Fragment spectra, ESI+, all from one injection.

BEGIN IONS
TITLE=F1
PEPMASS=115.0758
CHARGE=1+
55.019 3
55.055 18 C4H7+ (C2H4O2 lost)
57.034 3
59.050 7 C3H7O+ (C3H4O lost)
67.055 2
69.034 4
69.071 100 C5H9+ (CH2O2 lost)
70.066 10
70.074 3
71.050 3
73.066 18 C4H9O+ (C2H2O lost)
75.027 3
79.055 5 C6H7+ (2 H2O lost)
87.045 4
93.037 3
97.029 4
97.065 37 C6H9O+ (H2O lost)
115.076 13 C6H11O2+ precursor
END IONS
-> C6H11O2+; most likely C6H10O2 as [M+H]+. No structure assigned. Likely class: Lactones. Elutes at 8.0 min.

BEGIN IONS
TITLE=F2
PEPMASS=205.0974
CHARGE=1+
84.081 2
87.045 1
118.066 5 C8H8N+ (C3H5NO2 lost)
120.081 1
132.081 3 C9H10N+ (C2H3NO2 lost)
144.081 11 C10H10N+ (CH3NO2 lost)
146.060 68 C9H8NO+ (C2H5NO lost)
147.064 1
159.092 8 C10H11N2+ (CH2O2 lost)
170.060 3 C11H8NO+ (H2O + NH3 lost)
188.071 100 C11H10NO2+ (NH3 lost)
188.137 1
189.074 2
END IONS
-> Neutral formula C11H12N2O2 ([M+H]+); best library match Tryptophan, SMILES NC(Cc1c[nH]c2ccccc12)C(=O)O. Ambiguous: O=C(O)CNCc1c[nH]c2ccccc12 fits too. (Indoles and derivatives). Elutes at 8.6 min.

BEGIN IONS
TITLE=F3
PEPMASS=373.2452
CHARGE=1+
70.066 8 C4H8N+
72.082 8 C4H10N+
84.045 4
84.082 8 C5H10N+
86.097 100 C5H12N+
87.100 2
110.072 4 C5H8N3+
116.071 4 C5H10NO2+
120.081 3
129.103 7 C6H13N2O+
130.087 2
143.118 3
147.077 6 C5H11N2O3+
156.077 4 C6H10N3O2+
171.113 7 C8H15N2O2+
199.181 51 C11H23N2O+
227.176 11 C12H23N2O2+
260.161 6 C11H22N3O4+
END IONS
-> C17H33N4O5+; most likely C17H32N4O5 as [M+H]+. No structure assigned. Likely class: Polypeptides. Elutes at 8.8 min.

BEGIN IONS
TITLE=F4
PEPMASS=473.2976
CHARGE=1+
70.066 16 C4H8N+
72.082 23 C4H10N+
86.097 100 C5H12N+
116.071 11 C5H10NO2+
132.102 11 C6H14NO2+
143.118 10 C7H15N2O+
171.113 13 C8H15N2O2+
185.165 63 C10H21N2O+
197.129 36 C10H17N2O2+
199.181 8 C11H23N2O+
201.124 10 C9H17N2O3+
206.118 17 C12H16NO2+
213.160 31 C11H21N2O2+
215.139 16 C10H19N2O3+
229.119 20 C10H17N2O4+
242.150 12 C11H20N3O3+
243.134 64 C11H19N2O4+
245.077 9 C9H13N2O6+
END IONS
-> C22H41N4O7+; most likely C22H40N4O7 as [M+H]+. No structure assigned. Elutes at 9.3 min.

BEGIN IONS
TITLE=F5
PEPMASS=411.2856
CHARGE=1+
70.066 41 C4H8N+
72.082 61 C4H10N+
84.082 26 C5H10N+
86.097 67 C5H12N+
120.081 100 C8H10N+
136.076 25 C8H10NO+
201.124 34 C9H17N2O3+
202.127 21
235.108 19
251.103 31
252.106 43
269.155 20
340.228 18 C22H30NO2+ (H9NO3 lost)
357.182 57
357.252 21
358.238 23 C22H32NO3+ (2 H2O + NH3 lost)
375.265 64 C22H35N2O3+ (2 H2O lost)
393.276 75 C22H37N2O4+ (H2O lost)
END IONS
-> Composition C22H39N2O5+; not identified further. Elutes at 9.2 min.

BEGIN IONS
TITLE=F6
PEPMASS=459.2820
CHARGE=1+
70.066 15 C4H8N+
72.082 58 C4H10N+
84.081 6 C5H10N+
86.097 100 C5H12N+
110.072 5 C5H8N3+
116.071 8 C5H10NO2+
118.087 5 C5H12NO2+
120.081 7 C8H10N+
129.103 7 C6H13N2O+
136.076 8 C8H10NO+
183.113 9 C9H15N2O2+
185.165 24 C10H21N2O+
199.181 58 C11H23N2O+
201.124 5 C9H17N2O3+
213.160 14 C11H21N2O2+
227.176 29 C12H23N2O2+
229.118 24 C10H17N2O4+
233.113 21 C9H17N2O5+
END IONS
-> Composition C21H39N4O7+; not identified further. Elutes at 8.9 min.

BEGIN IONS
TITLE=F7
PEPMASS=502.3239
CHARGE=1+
70.066 3
72.081 31 C4H10N+
74.060 3
86.097 19 C5H12N+
101.071 3
129.102 3
171.149 31 C9H19N2O+
187.109 7 C8H15N2O3+
187.144 66
189.123 10
199.144 36
215.103 12 C9H15N2O4+
215.139 100
243.133 3
269.186 4
288.192 3
314.172 4
314.207 25
END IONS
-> C23H44N5O7+; most likely C23H43N5O7 as [M+H]+. No structure assigned. Elutes at 8.9 min.

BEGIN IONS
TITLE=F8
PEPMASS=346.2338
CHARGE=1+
70.066 2
74.061 3
84.081 4 C5H10N+
86.097 13 C5H12N+
101.071 8 C4H9N2O+
113.108 5 C6H13N2+
128.071 5 C6H10NO2+
142.086 3
142.123 3
143.118 3
155.118 16 C8H15N2O+
183.113 3
187.144 100 C9H19N2O2+
201.123 34 C9H17N2O3+
215.139 9 C10H19N2O3+
241.134 3
286.155 2
328.166 15
END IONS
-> C16H32N3O5+; most likely C16H31N3O5 as [M+H]+. No structure assigned. Elutes at 8.9 min.

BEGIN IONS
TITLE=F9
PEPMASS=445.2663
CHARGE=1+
70.066 12 C4H8N+
72.082 40 C4H10N+
74.061 5 C3H8NO+
84.081 6 C5H10N+
86.097 100 C5H12N+
120.081 5 C8H10N+
132.102 5 C6H14NO2+
157.134 5 C8H17N2O+
173.129 11 C8H17N2O2+
185.165 9 C10H21N2O+
187.108 31 C8H15N2O3+
187.144 40 C9H19N2O2+
199.181 6 C11H23N2O+
201.124 22 C9H17N2O3+
215.104 15 C9H15N2O4+
215.139 20 C10H19N2O3+
229.118 6 C10H17N2O4+
231.171 15 C11H23N2O3+
END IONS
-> C20H37N4O7+; most likely C20H36N4O7 as [M+H]+. No structure assigned. Elutes at 9.4 min.

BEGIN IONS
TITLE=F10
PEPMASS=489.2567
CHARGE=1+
70.066 4 C4H8N+
84.045 4
84.081 3
86.097 71 C5H12N+
87.100 3
102.056 7 C4H8NO2+
129.066 3
132.102 11 C6H14NO2+
166.050 3
183.113 4
197.129 31 C10H17N2O2+
199.181 4
201.124 100 C9H17N2O3+
202.127 3
225.124 4 C11H17N2O3+
229.119 25 C10H17N2O4+
243.134 52 C11H19N2O4+
245.186 23 C12H25N2O3+
END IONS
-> Composition C21H37N4O9+; not identified further. Likely class: Polypeptides. Elutes at 9.6 min.

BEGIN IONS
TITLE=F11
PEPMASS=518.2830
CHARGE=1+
72.082 23 C4H10N+
86.097 39 C5H12N+
102.055 22 C4H8NO2+
120.066 25 C4H10NO3+
129.103 19 C6H13N2O+
143.118 92 C7H15N2O+
157.097 23 C7H13N2O2+
171.113 100 C8H15N2O2+
183.113 12 C9H15N2O2+
187.108 11 C8H15N2O3+
201.087 10 C8H13N2O4+
201.124 29 C9H17N2O3+
215.139 8 C10H19N2O3+
219.134 11 C9H19N2O4+
229.119 12 C10H17N2O4+
286.140 16 C12H20N3O5+
300.156 42 C13H22N3O5+
312.156 8 C14H22N3O5+
END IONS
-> C22H40N5O9+; most likely C22H39N5O9 as [M+H]+. No structure assigned. Likely class: Carboxylic acids and derivatives. Elutes at 8.5 min.

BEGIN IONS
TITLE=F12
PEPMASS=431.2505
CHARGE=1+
70.066 7 C4H8N+
72.082 22 C4H10N+
84.045 8 C4H6NO+
84.081 7 C5H10N+
86.097 100 C5H12N+
102.055 19 C4H8NO2+
116.071 3
132.102 20 C6H14NO2+
143.118 76 C7H15N2O+
171.113 26 C8H15N2O2+
173.129 18 C8H17N2O2+
187.072 7 C7H11N2O4+
197.129 26 C10H17N2O2+
201.124 15 C9H17N2O3+
215.139 4
225.124 3
231.171 4
243.134 32 C11H19N2O4+
END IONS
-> C19H35N4O7+; most likely C19H34N4O7 as [M+H]+. No structure assigned. Likely class: Polypeptides. Elutes at 9.4 min.

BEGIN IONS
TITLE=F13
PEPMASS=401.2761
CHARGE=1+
70.066 41 C4H8N+
72.082 47 C4H10N+
86.097 100 C5H12N+
116.071 29 C5H10NO2+
127.087 13 C6H11N2O+
132.102 5 C6H14NO2+
143.118 7 C7H15N2O+
169.134 60 C9H17N2O+
171.113 11 C8H15N2O2+
185.165 51 C10H21N2O+
187.087 6 C11H11N2O+
188.071 7 C11H10NO2+
189.124 7 C8H17N2O3+
197.129 20 C10H17N2O2+
205.098 11 C11H13N2O2+
213.160 12 C11H21N2O2+
304.166 5
347.124 9
END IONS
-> C19H37N4O5+; most likely C19H36N4O5 as [M+H]+. No structure assigned. Likely class: Polypeptides. Elutes at 9.3 min.

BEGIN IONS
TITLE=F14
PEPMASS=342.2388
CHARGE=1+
70.066 100 C4H8N+
81.071 2
84.081 10 C5H10N+
85.029 6 C4H5O2+
86.097 34 C5H12N+
110.072 2
114.067 3
116.071 26 C5H10NO2+
129.102 97 C6H13N2O+
135.081 2
183.149 84 C10H19N2O+
199.181 4 C11H23N2O+
209.165 7 C12H21N2O+
211.145 12 C11H19N2O2+
227.176 9 C12H23N2O2+
229.155 15 C11H21N2O3+
237.112 2
245.186 6 C12H25N2O3+ (C5H7NO lost)
END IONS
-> C17H32N3O4+; most likely C17H31N3O4 as [M+H]+. No structure assigned. Elutes at 9.2 min.
Chance of each structure for C17H31N3O4 [M+H]+: 9% Ile-Ile-Pro, CCC(C)C(N)C(=O)NC(C(=O)N1CCCC1C(=O)O)C(C)CC | 5% Ile-Leu-Pro, CCC(C)C(N)C(=O)NC(CC(C)C)C(=O)N1CCCC1C(=O)O | 5% Leu-Ile-Pro, CCC(C)C(NC(=O)C(N)CC(C)C)C(=O)N1CCCC1C(=O)O | 4% Leu-Leu-Pro, CC(C)CC(N)C(=O)NC(CC(C)C)C(=O)N1CCCC1C(=O)O | 77% something else

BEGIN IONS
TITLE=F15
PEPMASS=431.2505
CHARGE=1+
70.066 19 C4H8N+
72.082 20 C4H10N+
84.045 6 C4H6NO+
84.081 6 C5H10N+
86.097 100 C5H12N+
102.055 9 C4H8NO2+
116.071 9 C5H10NO2+
143.118 27 C7H15N2O+
157.134 32 C8H17N2O+
171.113 22 C8H15N2O2+
183.113 12 C9H15N2O2+
185.129 15 C9H17N2O2+
197.129 18 C10H17N2O2+
199.181 8 C11H23N2O+
201.124 6 C9H17N2O3+
215.139 11 C10H19N2O3+
229.119 29 C10H17N2O4+
243.134 31 C11H19N2O4+
END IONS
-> C19H35N4O7+; most likely C19H34N4O7 as [M+H]+. No structure assigned. Elutes at 8.9 min.

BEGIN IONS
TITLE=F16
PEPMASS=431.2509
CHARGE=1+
70.066 9 C4H8N+
72.082 17 C4H10N+
84.081 7 C5H10N+
86.097 100 C5H12N+
101.071 14 C4H9N2O+
116.071 9 C5H10NO2+
129.066 5 C5H9N2O2+
129.103 7 C6H13N2O+
143.118 6 C7H15N2O+
173.129 4 C8H17N2O2+
185.092 5 C8H13N2O3+
199.181 42 C11H23N2O+
201.124 12 C9H17N2O3+
205.083 5 C7H13N2O5+
205.119 6 C8H17N2O4+
227.176 17 C12H23N2O2+
229.119 5 C10H17N2O4+
258.161 5
END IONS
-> C19H35N4O7+; most likely C19H34N4O7 as [M+H]+. No structure assigned. Likely class: Polypeptides. Elutes at 8.6 min.

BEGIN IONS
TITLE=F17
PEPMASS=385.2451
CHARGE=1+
70.066 49 C4H8N+
72.082 9 C4H10N+
84.081 4
86.097 20 C5H12N+
110.072 2
116.071 5 C5H10NO2+
127.087 10 C6H11N2O+
129.103 3
143.118 3
155.082 24 C7H11N2O2+
169.134 6 C9H17N2O+
171.113 4
215.139 100 C10H19N2O3+
216.143 3
226.155 3
254.150 2
272.161 30 C12H22N3O4+
385.245 3 C18H33N4O5+ precursor
END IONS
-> C18H33N4O5+; most likely C18H32N4O5 as [M+H]+. No structure assigned. Likely class: Polypeptides. Elutes at 8.7 min.
Chance of each structure for C18H32N4O5 [M+H]+: 11% CC(C)CC(N)C(=O)NCC(=O)N1CCCC1C(=O)NC(C(=O)O)C(C)C (in silico) | 9% CCC(C)C(N)C(=O)NCC(=O)N1CCCC1C(=O)NC(C(=O)O)C(C)C (in silico) | 80% something else

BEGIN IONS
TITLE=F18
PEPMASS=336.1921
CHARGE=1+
86.097 51 C5H12N+
104.053 1
120.081 39 C8H10N+
143.072 1
143.118 100 C7H15N2O+
144.122 1
149.060 1
159.092 3
166.086 26 C9H12NO2+
170.060 2
171.113 6 C8H15N2O2+
END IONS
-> C17H26N3O4+; most likely C17H25N3O4 as [M+H]+. No structure assigned. Elutes at 9.6 min.
Chance of each structure for C17H25N3O4 [M+H]+: 18% Gly-Leu-Phe, CC(C)CC(NC(=O)CN)C(=O)NC(Cc1ccccc1)C(=O)O | 5% Leu-Gly-Phe, CC(C)CC(N)C(=O)NCC(=O)NC(Cc1ccccc1)C(=O)O | 4% Val-Ala-Phe, CC(NC(=O)C(N)C(C)C)C(=O)NC(Cc1ccccc1)C(=O)O | 73% something else

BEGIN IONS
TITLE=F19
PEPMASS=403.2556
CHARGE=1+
70.066 8 C4H8N+
72.082 9 C4H10N+
74.061 20 C3H8NO+
84.081 6 C5H10N+
86.097 100 C5H12N+
129.103 10 C6H13N2O+
132.102 19 C6H14NO2+
136.076 5 C8H10NO+
143.118 17 C7H15N2O+
159.077 18 C6H11N2O3+
169.134 6 C9H17N2O+
171.113 24 C8H15N2O2+
187.144 26 C9H19N2O2+
215.139 36 C10H19N2O3+
226.155 7 C11H20N3O2+
233.150 25 C10H21N2O4+
272.161 49 C12H22N3O4+
385.245 5 C18H33N4O5+ (H2O lost)
END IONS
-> C18H35N4O6+; most likely C18H34N4O6 as [M+H]+. No structure assigned. Likely class: Polypeptides. Elutes at 8.7 min.

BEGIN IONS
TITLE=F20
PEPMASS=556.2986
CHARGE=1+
86.097 8 C5H12N+
116.071 14 C5H10NO2+
169.134 2
173.129 2
197.129 4
199.181 2
209.092 14 C10H13N2O3+
213.124 100 C10H17N2O3+
215.139 68
225.123 2
227.103 21
228.134 6 C10H18N3O3+
243.134 10
245.113 3
280.166 2
298.176 3
326.172 5 C15H24N3O5+
327.204 2
END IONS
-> C25H42N5O9+; most likely C25H41N5O9 as [M+H]+. No structure assigned. Elutes at 9.4 min.

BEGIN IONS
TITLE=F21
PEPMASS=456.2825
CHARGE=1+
70.066 39 C4H8N+
72.082 19 C4H10N+
74.061 14 C3H8NO+
84.082 13 C5H10N+
86.097 100 C5H12N+
87.056 15 C3H7N2O+
110.072 21 C5H8N3+
116.071 40 C5H10NO2+
129.103 11 C6H13N2O+
187.145 11 C9H19N2O2+
195.077 25 C9H11N2O3+
196.061 13 C9H10NO4+
199.181 43 C11H23N2O+
212.104 17 C9H14N3O3+
213.088 28 C9H13N2O4+
227.176 35 C12H23N2O2+
228.135 12 C10H18N3O3+
230.114 26 C9H16N3O4+
END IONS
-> C21H38N5O6+; most likely C21H37N5O6 as [M+H]+. No structure assigned. Elutes at 8.6 min.

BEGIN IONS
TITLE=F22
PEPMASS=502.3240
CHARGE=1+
70.066 14 C4H8N+
72.082 47 C4H10N+
74.061 8 C3H8NO+
86.097 100 C5H12N+
110.072 9 C5H8N3+
116.071 7 C5H10NO2+
129.103 17 C6H13N2O+
132.102 8 C6H14NO2+
143.118 13 C7H15N2O+
157.098 11 C7H13N2O2+
171.113 13 C8H15N2O2+
187.145 26 C9H19N2O2+
201.124 10 C9H17N2O3+
215.140 23 C10H19N2O3+
229.118 6
233.150 8 C10H21N2O4+
236.129 8 C13H18NO3+
272.161 11 C12H22N3O4+
END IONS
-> Composition C23H44N5O7+; not identified further. Elutes at 9.5 min.

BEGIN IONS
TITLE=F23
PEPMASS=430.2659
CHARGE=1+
70.066 13 C4H8N+
72.082 26 C4H10N+
84.045 25 C4H6NO+
86.097 88 C5H12N+
101.071 100 C4H9N2O+
116.071 8 C5H10NO2+
132.102 15 C6H14NO2+
143.118 90 C7H15N2O+
156.139 16 C9H18NO+
171.113 36 C8H15N2O2+
185.165 7 C10H21N2O+
197.129 23 C10H17N2O2+
201.124 13 C9H17N2O3+
213.160 7 C11H21N2O2+
242.150 69 C11H20N3O3+
243.134 50
260.161 9 C11H22N3O4+
299.172 6 C13H23N4O4+
END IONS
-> C19H36N5O6+; most likely C19H35N5O6 as [M+H]+. No structure assigned. Elutes at 9.3 min.

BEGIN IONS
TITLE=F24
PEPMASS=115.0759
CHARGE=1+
55.019 2
55.055 17 C4H7+ (C2H4O2 lost)
57.034 3
59.050 8 C3H7O+ (C3H4O lost)
69.034 4
69.071 100 C5H9+ (CH2O2 lost)
70.066 7
70.074 2
71.050 3
73.029 2
73.066 18 C4H9O+ (C2H2O lost)
75.027 3
79.055 3
87.045 4
93.037 3
97.029 4
97.065 35 C6H9O+ (H2O lost)
115.076 12 C6H11O2+ precursor
END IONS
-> C6H11O2+; most likely C6H10O2 as [M+H]+. No structure assigned. Likely class: Lactones. Elutes at 7.5 min.

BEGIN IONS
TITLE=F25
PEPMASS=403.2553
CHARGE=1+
70.066 4
74.061 4 C3H8NO+
86.097 100 C5H12N+
120.066 3
129.066 4
129.103 3
132.102 6 C6H14NO2+
142.123 7 C8H16NO+
143.118 32 C7H15N2O+
159.077 7 C6H11N2O3+
171.113 14 C8H15N2O2+
187.087 3
187.144 13 C9H19N2O2+
189.124 6 C8H17N2O3+
215.139 10 C10H19N2O3+
233.150 6 C10H21N2O4+
260.140 4
290.171 3
END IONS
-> C18H35N4O6+; most likely C18H34N4O6 as [M+H]+. No structure assigned. Elutes at 9.0 min.

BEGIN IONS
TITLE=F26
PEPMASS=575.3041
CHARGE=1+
70.066 12 C4H8N+
72.082 37 C4H10N+
84.045 10 C4H6NO+
86.097 41 C5H12N+
102.055 33 C4H8NO2+
120.066 24 C4H10NO3+
129.066 12 C5H9N2O2+
129.103 11 C6H13N2O+
141.103 9 C7H13N2O+
169.097 13 C8H13N2O2+
186.124 100 C8H16N3O2+
197.093 13 C9H13N2O3+
197.129 12 C10H17N2O2+
214.119 72 C9H16N3O3+
215.139 27 C10H19N2O3+
243.134 9
326.172 13 C15H24N3O5+
343.162 31
END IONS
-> C24H43N6O10+; most likely C24H42N6O10 as [M+H]+. No structure assigned. Likely class: Carboxylic acids and derivatives. Elutes at 8.6 min.

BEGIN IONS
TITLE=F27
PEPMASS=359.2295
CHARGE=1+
70.066 22 C4H8N+
72.082 25 C4H10N+
84.081 14 C5H10N+
86.097 100 C5H12N+
116.071 14 C5H10NO2+
120.081 12 C8H10N+
129.103 72 C6H13N2O+
132.102 25 C6H14NO2+
143.118 35 C7H15N2O+
157.098 40 C7H13N2O2+
157.134 97 C8H17N2O+
171.113 18 C8H15N2O2+
175.108 24 C7H15N2O3+
185.129 27 C9H17N2O2+
189.124 11 C8H17N2O3+
203.139 32 C9H19N2O3+
217.136 10
228.135 8 C10H18N3O3+
END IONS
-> C16H31N4O5+; most likely C16H30N4O5 as [M+H]+. No structure assigned. Likely class: Polypeptides. Elutes at 8.8 min.
Chance of each structure for C16H30N4O5 [M+H]+: 13% CCC(C)C(NC(=O)C(C)NC(=O)C(NC(=O)CN)C(C)C)C(=O)O (in silico) | 87% something else

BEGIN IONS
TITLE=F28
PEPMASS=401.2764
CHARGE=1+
70.066 11 C4H8N+
72.082 23 C4H10N+
84.082 10 C5H10N+
86.097 100 C5H12N+
116.071 15 C5H10NO2+
120.081 7 C8H10N+
129.103 11 C6H13N2O+
143.118 6 C7H15N2O+
156.077 6 C6H10N3O2+
171.113 6 C8H15N2O2+
171.150 10 C9H19N2O+
185.165 12 C10H21N2O+
189.124 12 C8H17N2O3+
195.150 5 C11H19N2O+
199.145 6 C10H19N2O2+
199.181 15 C11H23N2O+
213.160 25 C11H21N2O2+
227.176 7 C12H23N2O2+
END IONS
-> C19H37N4O5+; most likely C19H36N4O5 as [M+H]+. No structure assigned. Elutes at 9.0 min.

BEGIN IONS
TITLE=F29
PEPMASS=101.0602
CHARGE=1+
53.040 2
55.019 2
55.055 100 C4H7+ (CH2O2 lost)
57.035 1
57.071 1
59.050 34 C3H7O+ (C2H2O lost)
73.029 1
73.065 2
83.029 1
83.050 98 C5H7O+ (H2O lost)
83.086 1
84.053 1
101.060 37 C5H9O2+ precursor
END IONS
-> C5H9O2+; most likely C5H8O2 as [M+H]+. No structure assigned. Likely class: Lactones. Elutes at 7.8 min.
Chance of each structure for C5H8O2 [M+H]+: 48% 5-valerolactone, O=C1CCCCO1 | 9% pent-2-enoic acid, CCC=CC(=O)O | 5% 4-ethyloxetan-2-one, CCC1CC(=O)O1 | 38% something else

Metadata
Species: Mus musculus
MS platform: Q-Exactive
Study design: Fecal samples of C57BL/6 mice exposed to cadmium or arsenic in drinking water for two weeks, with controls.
Time: 2 weeks exposure
Material: feces
Strain: C57BL/6
Method: nanoLC Q-Exactive positive DDA
Medium: drinking water
Data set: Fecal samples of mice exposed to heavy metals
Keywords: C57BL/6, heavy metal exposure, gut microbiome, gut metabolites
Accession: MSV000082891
